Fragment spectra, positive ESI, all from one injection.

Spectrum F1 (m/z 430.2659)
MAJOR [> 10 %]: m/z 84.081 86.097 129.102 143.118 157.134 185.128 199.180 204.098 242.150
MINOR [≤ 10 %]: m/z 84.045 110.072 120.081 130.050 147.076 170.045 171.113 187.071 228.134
Likely formula C19H35N5O6 ([M+H]+, ion C19H36N5O6+). Eluted at 3.0 min.
Peaks: 84.045 C4H6NO+; 84.081 C5H10N+; 86.097 C5H12N+; 110.072 C5H8N3+; 120.081 C8H10N+; 129.102 C6H13N2O+; 130.050 C5H8NO3+; 143.118 C7H15N2O+; 147.076 C5H11N2O3+; 157.134 C8H17N2O+; 170.045 C7H8NO4+; 171.113 C8H15N2O2+; 185.128 C9H17N2O2+; 187.071 C7H11N2O4+; 199.180 C11H23N2O+; 204.098 C7H14N3O4+; 228.134 C10H18N3O3+; 242.150 C11H20N3O3+

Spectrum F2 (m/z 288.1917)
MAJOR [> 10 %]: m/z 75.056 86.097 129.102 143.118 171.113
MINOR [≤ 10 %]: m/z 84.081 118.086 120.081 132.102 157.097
Likely formula C13H25N3O4 ([M+H]+, ion C13H26N3O4+). Eluted at 3.0 min.
Chance of each structure for C13H25N3O4 [M+H]+: Gly-Ile-Val, CCC(C)C(NC(=O)CN)C(=O)NC(C(=O)O)C(C)C (23%); Gly-Leu-Val, CC(C)CC(NC(=O)CN)C(=O)NC(C(=O)O)C(C)C (7%); something else (70%)
Peaks: 75.056 C2H7N2O+; 84.081 C5H10N+; 86.097 C5H12N+; 118.086 C5H12NO2+; 129.102 C6H13N2O+; 132.102 C6H14NO2+; 143.118 C7H15N2O+; 157.097 C7H13N2O2+; 171.113 C8H15N2O2+

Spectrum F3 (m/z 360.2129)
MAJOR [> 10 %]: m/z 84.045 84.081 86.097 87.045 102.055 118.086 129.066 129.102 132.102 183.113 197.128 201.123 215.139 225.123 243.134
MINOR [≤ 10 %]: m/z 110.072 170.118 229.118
Likely formula C16H29N3O6 ([M+H]+, ion C16H30N3O6+). Eluted at 3.0 min.
Chance of each structure for C16H29N3O6 [M+H]+: Glu-Leu-Val, CC(C)CC(NC(=O)C(N)CCC(=O)O)C(=O)NC(C(=O)O)C(C)C (7%); Glu-Ile-Val, CCC(C)C(NC(=O)C(N)CCC(=O)O)C(=O)NC(C(=O)O)C(C)C (6%); something else (87%)
Peaks: 84.045 C4H6NO+; 84.081 C5H10N+; 86.097 C5H12N+; 87.045 C4H7O2+; 102.055 C4H8NO2+; 110.072 C5H8N3+; 118.086 C5H12NO2+; 129.066 C5H9N2O2+; 129.102 C6H13N2O+; 132.102 C6H14NO2+; 170.118 C9H16NO2+; 183.113 C9H15N2O2+; 197.128 C10H17N2O2+; 201.123 C9H17N2O3+; 215.139 C10H19N2O3+; 225.123 C11H17N2O3+; 229.118 C10H17N2O4+; 243.134 C11H19N2O4+

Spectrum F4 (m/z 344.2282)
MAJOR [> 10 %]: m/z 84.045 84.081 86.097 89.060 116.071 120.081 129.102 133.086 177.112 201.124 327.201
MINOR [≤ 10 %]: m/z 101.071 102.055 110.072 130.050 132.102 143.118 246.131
Ion formula C14H34NO8+; adduct and structure open. Class: Organooxygen compounds. Eluted at 3.0 min.
Peaks: 89.060 C4H9O2+; 133.086 C6H13O3+; 177.112 C8H17O4+; 327.201 C14H31O8+

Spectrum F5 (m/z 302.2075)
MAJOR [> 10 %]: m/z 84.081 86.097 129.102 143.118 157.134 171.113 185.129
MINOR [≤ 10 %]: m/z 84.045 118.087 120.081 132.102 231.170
Likely formula C14H27N3O4 ([M+H]+, ion C14H28N3O4+). Eluted at 3.0 min.
Chance of each structure for C14H27N3O4 [M+H]+: Ala-Val-Leu, CC(C)CC(NC(=O)C(NC(=O)C(C)N)C(C)C)C(=O)O (9%); Ala-Val-Ile, CCC(C)C(NC(=O)C(NC(=O)C(C)N)C(C)C)C(=O)O (6%); something else (85%)
Peaks: 84.045 C4H6NO+; 84.081 C5H10N+; 86.097 C5H12N+; 120.081 C8H10N+; 129.102 C6H13N2O+; 132.102 C6H14NO2+; 143.118 C7H15N2O+; 157.134 C8H17N2O+; 171.113 C8H15N2O2+; 185.129 C9H17N2O2+

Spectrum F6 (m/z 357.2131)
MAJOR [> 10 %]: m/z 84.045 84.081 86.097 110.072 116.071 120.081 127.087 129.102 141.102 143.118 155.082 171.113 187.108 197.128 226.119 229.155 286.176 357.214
Likely formula C16H28N4O5 ([M+H]+, ion C16H29N4O5+). Eluted at 3.0 min.
Peaks: 84.045 C4H6NO+; 84.081 C5H10N+; 86.097 C5H12N+; 110.072 C5H8N3+; 116.071 C5H10NO2+; 120.081 C8H10N+; 127.087 C6H11N2O+; 129.102 C6H13N2O+; 141.102 C7H13N2O+; 143.118 C7H15N2O+; 155.082 C7H11N2O2+; 171.113 C8H15N2O2+; 187.108 C8H15N2O3+; 197.128 C10H17N2O2+; 226.119 C10H16N3O3+; 229.155 C11H21N2O3+; 286.176 C13H24N3O4+; 357.214 precursor

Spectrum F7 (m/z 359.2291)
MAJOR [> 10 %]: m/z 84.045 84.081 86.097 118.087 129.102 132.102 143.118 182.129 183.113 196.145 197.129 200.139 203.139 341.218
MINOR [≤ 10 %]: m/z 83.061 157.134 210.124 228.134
Likely formula C16H30N4O5 ([M+H]+, ion C16H31N4O5+). Eluted at 3.0 min.
Peaks: 83.061 C4H7N2+; 84.045 C4H6NO+; 84.081 C5H10N+; 86.097 C5H12N+; 118.087 C5H12NO2+; 129.102 C6H13N2O+; 132.102 C6H14NO2+; 143.118 C7H15N2O+; 157.134 C8H17N2O+; 182.129 C9H16N3O+; 183.113 C9H15N2O2+; 196.145 C10H18N3O+; 197.129 C10H17N2O2+; 200.139 C9H18N3O2+; 203.139 C9H19N2O3+; 210.124 C10H16N3O2+; 228.134 C10H18N3O3+; 341.218 C16H29N4O4+

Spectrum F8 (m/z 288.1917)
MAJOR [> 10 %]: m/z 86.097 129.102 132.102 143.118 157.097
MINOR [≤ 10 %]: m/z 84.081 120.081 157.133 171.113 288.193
Likely formula C13H25N3O4 ([M+H]+, ion C13H26N3O4+). Eluted at 3.1 min.
Chance of each structure for C13H25N3O4 [M+H]+: Gly-Val-Leu, CC(C)CC(NC(=O)C(NC(=O)CN)C(C)C)C(=O)O (10%); Gly-Leu-Val, CC(C)CC(NC(=O)CN)C(=O)NC(C(=O)O)C(C)C (8%); Leu-Gly-Val, CC(C)CC(N)C(=O)NCC(=O)NC(C(=O)O)C(C)C (7%); Gly-Ile-Val, CCC(C)C(NC(=O)CN)C(=O)NC(C(=O)O)C(C)C (6%); Gly-Val-Ile, CCC(C)C(NC(=O)C(NC(=O)CN)C(C)C)C(=O)O (5%); something else (64%)
Peaks: 84.081 C5H10N+; 86.097 C5H12N+; 129.102 C6H13N2O+; 132.102 C6H14NO2+; 143.118 C7H15N2O+; 157.097 C7H13N2O2+; 288.193 precursor

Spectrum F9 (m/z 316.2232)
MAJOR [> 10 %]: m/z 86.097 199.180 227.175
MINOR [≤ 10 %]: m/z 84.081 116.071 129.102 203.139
Likely formula C15H29N3O4 ([M+H]+, ion C15H30N3O4+). Class: Polypeptides. Eluted at 3.1 min.
Chance of each structure for C15H29N3O4 [M+H]+: Ile-Ile-Ala, CCC(C)C(N)C(=O)NC(C(=O)NC(C)C(=O)O)C(C)CC (9%); Leu-Leu-Ala, CC(C)CC(N)C(=O)NC(CC(C)C)C(=O)NC(C)C(=O)O (6%); Ile-Leu-Ala, CCC(C)C(N)C(=O)NC(CC(C)C)C(=O)NC(C)C(=O)O (6%); Leu-Ile-Ala, CCC(C)C(NC(=O)C(N)CC(C)C)C(=O)NC(C)C(=O)O (5%); something else (74%)
Peaks: 84.081 C5H10N+; 86.097 C5H12N+; 129.102 C6H13N2O+; 199.180 C11H23N2O+; 203.139 C9H19N2O3+; 227.175 C12H23N2O2+

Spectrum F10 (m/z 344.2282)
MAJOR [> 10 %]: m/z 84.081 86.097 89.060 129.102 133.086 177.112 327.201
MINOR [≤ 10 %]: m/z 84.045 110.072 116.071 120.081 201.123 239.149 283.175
Ion formula C14H34NO8+; adduct and structure open. Class: Organooxygen compounds. Eluted at 3.1 min.
Peaks: 89.060 C4H9O2+; 133.086 C6H13O3+; 177.112 C8H17O4+; 239.149 C10H23O6+; 327.201 C14H31O8+

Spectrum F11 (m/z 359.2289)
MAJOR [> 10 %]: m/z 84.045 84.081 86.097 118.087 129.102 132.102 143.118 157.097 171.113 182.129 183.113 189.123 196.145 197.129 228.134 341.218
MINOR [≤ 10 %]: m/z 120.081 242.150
Likely formula C16H30N4O5 ([M+H]+, ion C16H31N4O5+). Eluted at 3.1 min.
Peaks: 84.045 C4H6NO+; 84.081 C5H10N+; 86.097 C5H12N+; 118.087 C5H12NO2+; 120.081 C8H10N+; 129.102 C6H13N2O+; 132.102 C6H14NO2+; 143.118 C7H15N2O+; 157.097 C7H13N2O2+; 171.113 C8H15N2O2+; 182.129 C9H16N3O+; 183.113 C9H15N2O2+; 189.123 C8H17N2O3+; 196.145 C10H18N3O+; 197.129 C10H17N2O2+; 228.134 C10H18N3O3+; 242.150 C11H20N3O3+; 341.218 C16H29N4O4+

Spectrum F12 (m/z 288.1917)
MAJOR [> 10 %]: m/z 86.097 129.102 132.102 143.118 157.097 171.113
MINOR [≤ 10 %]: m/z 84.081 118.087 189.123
Likely formula C13H25N3O4 ([M+H]+, ion C13H26N3O4+). Eluted at 3.2 min.
Chance of each structure for C13H25N3O4 [M+H]+: Gly-Val-Leu, CC(C)CC(NC(=O)C(NC(=O)CN)C(C)C)C(=O)O (10%); Gly-Leu-Val, CC(C)CC(NC(=O)CN)C(=O)NC(C(=O)O)C(C)C (8%); Leu-Gly-Val, CC(C)CC(N)C(=O)NCC(=O)NC(C(=O)O)C(C)C (7%); Gly-Ile-Val, CCC(C)C(NC(=O)CN)C(=O)NC(C(=O)O)C(C)C (6%); Gly-Val-Ile, CCC(C)C(NC(=O)C(NC(=O)CN)C(C)C)C(=O)O (5%); something else (64%)
Peaks: 86.097 C5H12N+; 118.087 C5H12NO2+; 129.102 C6H13N2O+; 132.102 C6H14NO2+; 143.118 C7H15N2O+; 157.097 C7H13N2O2+; 171.113 C8H15N2O2+

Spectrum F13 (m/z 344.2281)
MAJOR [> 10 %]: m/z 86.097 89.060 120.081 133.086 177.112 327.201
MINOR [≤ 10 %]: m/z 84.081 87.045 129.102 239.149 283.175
[M+NH4]+ of C14H30O8: heptaethylene glycol, OCCOCCOCCOCCOCCOCCOCCO. Class: Organooxygen compounds. Eluted at 3.2 min.
Chance of each structure for C14H30O8 [M+NH4]+: heptaethylene glycol, OCCOCCOCCOCCOCCOCCOCCO (94%); something else (6%)
Peaks: 89.060 C4H9O2+; 133.086 C6H13O3+; 177.112 C8H17O4+; 327.201 C14H31O8+

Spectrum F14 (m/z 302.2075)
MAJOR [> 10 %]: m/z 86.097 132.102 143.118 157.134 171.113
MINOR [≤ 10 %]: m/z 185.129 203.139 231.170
Likely formula C14H27N3O4 ([M+H]+, ion C14H28N3O4+). Eluted at 3.2 min.
Chance of each structure for C14H27N3O4 [M+H]+: Ala-Val-Leu, CC(C)CC(NC(=O)C(NC(=O)C(C)N)C(C)C)C(=O)O (9%); Ala-Val-Ile, CCC(C)C(NC(=O)C(NC(=O)C(C)N)C(C)C)C(=O)O (6%); something else (85%)
Peaks: 86.097 C5H12N+; 132.102 C6H14NO2+; 143.118 C7H15N2O+; 157.134 C8H17N2O+; 171.113 C8H15N2O2+; 185.129 C9H17N2O2+

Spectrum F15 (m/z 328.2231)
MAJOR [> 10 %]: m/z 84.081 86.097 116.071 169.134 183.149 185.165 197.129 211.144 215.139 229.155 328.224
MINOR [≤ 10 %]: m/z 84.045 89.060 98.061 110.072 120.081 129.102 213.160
Likely formula C16H29N3O4 ([M+H]+, ion C16H30N3O4+). Class: Carboxylic acids and derivatives. Eluted at 3.2 min.
Chance of each structure for C16H29N3O4 [M+H]+: Val-Leu-Pro, CC(C)CC(NC(=O)C(N)C(C)C)C(=O)N1CCCC1C(=O)O (30%); Val-Ile-Pro, CCC(C)C(NC(=O)C(N)C(C)C)C(=O)N1CCCC1C(=O)O (11%); Diprotin B, CC(C)CC(NC(=O)C1CCCN1C(=O)C(N)C(C)C)C(=O)O (6%); Leu-Val-Pro, CC(C)CC(N)C(=O)NC(C(=O)N1CCCC1C(=O)O)C(C)C (3%); CCC(C)C(NC(=O)C1CCCN1C(=O)C(N)C(C)C)C(=O)O (3%); something else (47%)
Peaks: 84.045 C4H6NO+; 84.081 C5H10N+; 86.097 C5H12N+; 110.072 C5H8N3+; 116.071 C5H10NO2+; 120.081 C8H10N+; 129.102 C6H13N2O+; 169.134 C9H17N2O+; 183.149 C10H19N2O+; 185.165 C10H21N2O+; 197.129 C10H17N2O2+; 211.144 C11H19N2O2+; 213.160 C11H21N2O2+; 215.139 C10H19N2O3+; 229.155 C11H21N2O3+; 328.224 precursor

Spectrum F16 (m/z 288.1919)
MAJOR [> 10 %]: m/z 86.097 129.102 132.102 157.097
Likely formula C13H25N3O4 ([M+H]+, ion C13H26N3O4+). Class: Carboxylic acids and derivatives. Eluted at 3.3 min.
Chance of each structure for C13H25N3O4 [M+H]+: Gly-Val-Leu, CC(C)CC(NC(=O)C(NC(=O)CN)C(C)C)C(=O)O (32%); Gly-Val-Ile, CCC(C)C(NC(=O)C(NC(=O)CN)C(C)C)C(=O)O (7%); something else (61%)
Peaks: 86.097 C5H12N+; 129.102 C6H13N2O+; 132.102 C6H14NO2+; 157.097 C7H13N2O2+

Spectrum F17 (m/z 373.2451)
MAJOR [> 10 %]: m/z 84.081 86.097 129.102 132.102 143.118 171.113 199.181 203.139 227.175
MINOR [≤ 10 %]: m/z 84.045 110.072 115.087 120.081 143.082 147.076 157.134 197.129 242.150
Likely formula C17H32N4O5 ([M+H]+, ion C17H33N4O5+). Eluted at 3.3 min.
Peaks: 84.045 C4H6NO+; 84.081 C5H10N+; 86.097 C5H12N+; 110.072 C5H8N3+; 115.087 C5H11N2O+; 120.081 C8H10N+; 129.102 C6H13N2O+; 132.102 C6H14NO2+; 143.082 C6H11N2O2+; 143.118 C7H15N2O+; 147.076 C5H11N2O3+; 157.134 C8H17N2O+; 171.113 C8H15N2O2+; 197.129 C10H17N2O2+; 199.181 C11H23N2O+; 203.139 C9H19N2O3+; 227.175 C12H23N2O2+; 242.150 C11H20N3O3+

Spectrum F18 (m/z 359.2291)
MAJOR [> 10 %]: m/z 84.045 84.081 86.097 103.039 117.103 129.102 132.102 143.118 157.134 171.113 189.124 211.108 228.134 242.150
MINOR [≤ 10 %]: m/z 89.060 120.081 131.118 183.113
Likely formula C16H30N4O5 ([M+H]+, ion C16H31N4O5+). Eluted at 3.3 min.
Peaks: 84.045 C4H6NO+; 84.081 C5H10N+; 86.097 C5H12N+; 89.060 C4H9O2+; 103.039 C4H7O3+; 117.103 C5H13N2O+; 120.081 C8H10N+; 129.102 C6H13N2O+; 131.118 C6H15N2O+; 132.102 C6H14NO2+; 143.118 C7H15N2O+; 157.134 C8H17N2O+; 171.113 C8H15N2O2+; 183.113 C9H15N2O2+; 189.124 C8H17N2O3+; 211.108 C10H15N2O3+; 228.134 C10H18N3O3+; 242.150 C11H20N3O3+

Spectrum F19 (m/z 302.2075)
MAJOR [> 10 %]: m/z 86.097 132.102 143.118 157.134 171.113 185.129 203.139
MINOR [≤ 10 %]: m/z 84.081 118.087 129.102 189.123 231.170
Likely formula C14H27N3O4 ([M+H]+, ion C14H28N3O4+). Eluted at 3.3 min.
Chance of each structure for C14H27N3O4 [M+H]+: Ala-Val-Leu, CC(C)CC(NC(=O)C(NC(=O)C(C)N)C(C)C)C(=O)O (9%); Ala-Val-Ile, CCC(C)C(NC(=O)C(NC(=O)C(C)N)C(C)C)C(=O)O (6%); something else (85%)
Peaks: 84.081 C5H10N+; 86.097 C5H12N+; 118.087 C5H12NO2+; 129.102 C6H13N2O+; 132.102 C6H14NO2+; 143.118 C7H15N2O+; 157.134 C8H17N2O+; 171.113 C8H15N2O2+; 185.129 C9H17N2O2+; 189.123 C8H17N2O3+; 203.139 C9H19N2O3+; 231.170 C11H23N2O3+

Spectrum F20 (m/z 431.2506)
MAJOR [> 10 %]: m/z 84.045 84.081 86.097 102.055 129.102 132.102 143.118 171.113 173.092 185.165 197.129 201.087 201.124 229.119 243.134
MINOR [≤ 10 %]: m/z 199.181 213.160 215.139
Likely formula C19H34N4O7 ([M+H]+, ion C19H35N4O7+). Eluted at 3.3 min.
Peaks: 84.045 C4H6NO+; 84.081 C5H10N+; 86.097 C5H12N+; 102.055 C4H8NO2+; 129.102 C6H13N2O+; 132.102 C6H14NO2+; 143.118 C7H15N2O+; 171.113 C8H15N2O2+; 173.092 C7H13N2O3+; 185.165 C10H21N2O+; 197.129 C10H17N2O2+; 199.181 C11H23N2O+; 201.087 C8H13N2O4+; 201.124 C9H17N2O3+; 213.160 C11H21N2O2+; 215.139 C10H19N2O3+; 229.119 C10H17N2O4+; 243.134 C11H19N2O4+

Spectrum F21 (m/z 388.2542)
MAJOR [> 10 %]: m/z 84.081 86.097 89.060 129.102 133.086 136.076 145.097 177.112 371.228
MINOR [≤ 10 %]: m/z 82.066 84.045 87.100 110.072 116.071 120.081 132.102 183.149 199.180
Ion formula C16H38NO9+; adduct and structure open. Class: Organooxygen compounds. Eluted at 3.4 min.
Peaks: 89.060 C4H9O2+; 133.086 C6H13O3+; 177.112 C8H17O4+; 371.228 C16H35O9+

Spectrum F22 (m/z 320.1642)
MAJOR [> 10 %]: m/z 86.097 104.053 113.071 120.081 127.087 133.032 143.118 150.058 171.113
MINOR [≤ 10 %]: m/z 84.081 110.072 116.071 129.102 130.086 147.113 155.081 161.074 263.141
Likely formula C13H25N3O4S ([M+H]+, ion C13H26N3O4S+). Class: Carboxylic acids and derivatives. Eluted at 3.4 min.
Chance of each structure for C13H25N3O4S [M+H]+: Gly-Leu-Met, CSCCC(NC(=O)C(CC(C)C)NC(=O)CN)C(=O)O (21%); Gly-Ile-Met, CCC(C)C(NC(=O)CN)C(=O)NC(CCSC)C(=O)O (4%); something else (75%)
Peaks: 84.081 C5H10N+; 86.097 C5H12N+; 104.053 C4H10NS+; 110.072 C5H8N3+; 113.071 C5H9N2O+; 116.071 C5H10NO2+; 120.081 C8H10N+; 127.087 C6H11N2O+; 129.102 C6H13N2O+; 130.086 C6H12NO2+; 133.032 C5H9O2S+; 143.118 C7H15N2O+; 150.058 C5H12NO2S+; 155.081 C7H11N2O2+; 161.074 C6H13N2OS+; 171.113 C8H15N2O2+

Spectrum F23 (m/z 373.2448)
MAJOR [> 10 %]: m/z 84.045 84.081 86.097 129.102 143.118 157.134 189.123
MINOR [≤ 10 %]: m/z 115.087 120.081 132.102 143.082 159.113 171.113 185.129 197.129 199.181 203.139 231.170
Likely formula C17H32N4O5 ([M+H]+, ion C17H33N4O5+). Class: Polypeptides. Eluted at 3.4 min.
Peaks: 84.045 C4H6NO+; 84.081 C5H10N+; 86.097 C5H12N+; 115.087 C5H11N2O+; 120.081 C8H10N+; 129.102 C6H13N2O+; 132.102 C6H14NO2+; 143.082 C6H11N2O2+; 143.118 C7H15N2O+; 157.134 C8H17N2O+; 159.113 C7H15N2O2+; 171.113 C8H15N2O2+; 185.129 C9H17N2O2+; 189.123 C8H17N2O3+; 197.129 C10H17N2O2+; 199.181 C11H23N2O+; 203.139 C9H19N2O3+; 231.170 C11H23N2O3+

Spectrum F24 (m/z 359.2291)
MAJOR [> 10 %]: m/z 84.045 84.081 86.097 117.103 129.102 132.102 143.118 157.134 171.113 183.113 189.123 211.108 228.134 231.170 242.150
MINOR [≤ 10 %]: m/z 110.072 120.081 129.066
Likely formula C16H30N4O5 ([M+H]+, ion C16H31N4O5+). Eluted at 3.4 min.
Peaks: 84.045 C4H6NO+; 84.081 C5H10N+; 86.097 C5H12N+; 110.072 C5H8N3+; 117.103 C5H13N2O+; 120.081 C8H10N+; 129.066 C5H9N2O2+; 129.102 C6H13N2O+; 132.102 C6H14NO2+; 143.118 C7H15N2O+; 157.134 C8H17N2O+; 171.113 C8H15N2O2+; 183.113 C9H15N2O2+; 189.123 C8H17N2O3+; 211.108 C10H15N2O3+; 228.134 C10H18N3O3+; 231.170 C11H23N2O3+; 242.150 C11H20N3O3+

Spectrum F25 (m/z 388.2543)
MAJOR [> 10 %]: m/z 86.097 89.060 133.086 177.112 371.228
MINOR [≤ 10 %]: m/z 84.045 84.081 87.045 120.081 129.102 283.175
Ion formula C16H38NO9+; adduct and structure open. Class: Organooxygen compounds. Eluted at 3.4 min.
Peaks: 87.045 C4H7O2+; 89.060 C4H9O2+; 133.086 C6H13O3+; 177.112 C8H17O4+; 371.228 C16H35O9+

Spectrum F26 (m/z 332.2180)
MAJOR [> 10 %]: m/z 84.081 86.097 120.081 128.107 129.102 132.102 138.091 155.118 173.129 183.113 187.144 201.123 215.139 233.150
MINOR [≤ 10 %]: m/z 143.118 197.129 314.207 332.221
Likely formula C15H29N3O5 ([M+H]+, ion C15H30N3O5+). Class: Polypeptides. Eluted at 3.5 min.
Chance of each structure for C15H29N3O5 [M+H]+: Val-Thr-Ile, CCC(C)C(NC(=O)C(NC(=O)C(N)C(C)C)C(C)O)C(=O)O (8%); Val-Thr-Leu, CC(C)CC(NC(=O)C(NC(=O)C(N)C(C)C)C(C)O)C(=O)O (6%); something else (86%)
Peaks: 84.081 C5H10N+; 86.097 C5H12N+; 120.081 C8H10N+; 128.107 C7H14NO+; 129.102 C6H13N2O+; 132.102 C6H14NO2+; 138.091 C8H12NO+; 143.118 C7H15N2O+; 155.118 C8H15N2O+; 173.129 C8H17N2O2+; 183.113 C9H15N2O2+; 187.144 C9H19N2O2+; 197.129 C10H17N2O2+; 201.123 C9H17N2O3+; 215.139 C10H19N2O3+; 233.150 C10H21N2O4+; 314.207 C15H28N3O4+; 332.221 precursor

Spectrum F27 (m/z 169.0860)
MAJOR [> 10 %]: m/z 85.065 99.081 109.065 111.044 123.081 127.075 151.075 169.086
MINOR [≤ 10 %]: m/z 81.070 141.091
Likely formula C9H12O3 ([M+H]+, ion C9H13O3+). Eluted at 3.5 min.
Chance of each structure for C9H12O3 [M+H]+: 3-methyl-2-(3-oxobutyl)-2H-furan-5-one, CC(=O)CCC1OC(=O)C=C1C (22%); 3,5-dimethyl-5-(2-oxopropyl)furan-2-one, CC(=O)CC1(C)C=C(C)C(=O)O1 (10%); CC(=O)CCC1=C(C)COC1=O (in silico) (5%); something else (63%)
Peaks: 81.070 C6H9+; 85.065 C5H9O+; 99.081 C6H11O+; 109.065 C7H9O+; 111.044 C6H7O2+; 123.081 C8H11O+; 127.075 C7H11O2+; 141.091 C8H13O2+; 151.075 C9H11O2+; 169.086 precursor

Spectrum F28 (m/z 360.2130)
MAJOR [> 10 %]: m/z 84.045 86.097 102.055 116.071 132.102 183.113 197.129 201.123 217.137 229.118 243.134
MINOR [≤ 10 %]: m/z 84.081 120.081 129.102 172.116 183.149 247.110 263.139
Likely formula C16H29N3O6 ([M+H]+, ion C16H30N3O6+). Eluted at 3.5 min.
Peaks: 84.045 C4H6NO+; 84.081 C5H10N+; 86.097 C5H12N+; 102.055 C4H8NO2+; 116.071 C5H10NO2+; 120.081 C8H10N+; 129.102 C6H13N2O+; 132.102 C6H14NO2+; 183.113 C9H15N2O2+; 183.149 C10H19N2O+; 197.129 C10H17N2O2+; 201.123 C9H17N2O3+; 229.118 C10H17N2O4+; 243.134 C11H19N2O4+; 263.139 C14H19N2O3+

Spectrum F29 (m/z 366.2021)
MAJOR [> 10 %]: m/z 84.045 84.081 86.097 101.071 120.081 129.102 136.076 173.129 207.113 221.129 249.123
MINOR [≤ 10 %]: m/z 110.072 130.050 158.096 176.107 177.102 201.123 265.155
Likely formula C18H27N3O5 ([M+H]+, ion C18H28N3O5+). Eluted at 3.6 min.
Peaks: 84.045 C4H6NO+; 84.081 C5H10N+; 86.097 C5H12N+; 101.071 C4H9N2O+; 110.072 C5H8N3+; 120.081 C8H10N+; 129.102 C6H13N2O+; 130.050 C5H8NO3+; 136.076 C8H10NO+; 158.096 C11H12N+; 173.129 C8H17N2O2+; 176.107 C11H14NO+; 177.102 C10H13N2O+; 201.123 C9H17N2O3+; 207.113 C11H15N2O2+; 221.129 C12H17N2O2+; 249.123 C13H17N2O3+; 265.155 C14H21N2O3+

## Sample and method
Organism listed for the study: Lingulodinium
MS platform: Q Exactive
Sample: setting: coastal pier, red tide bloom; method: positive mode; material: seawater dissolved organic matter (PPL extracted)
Study: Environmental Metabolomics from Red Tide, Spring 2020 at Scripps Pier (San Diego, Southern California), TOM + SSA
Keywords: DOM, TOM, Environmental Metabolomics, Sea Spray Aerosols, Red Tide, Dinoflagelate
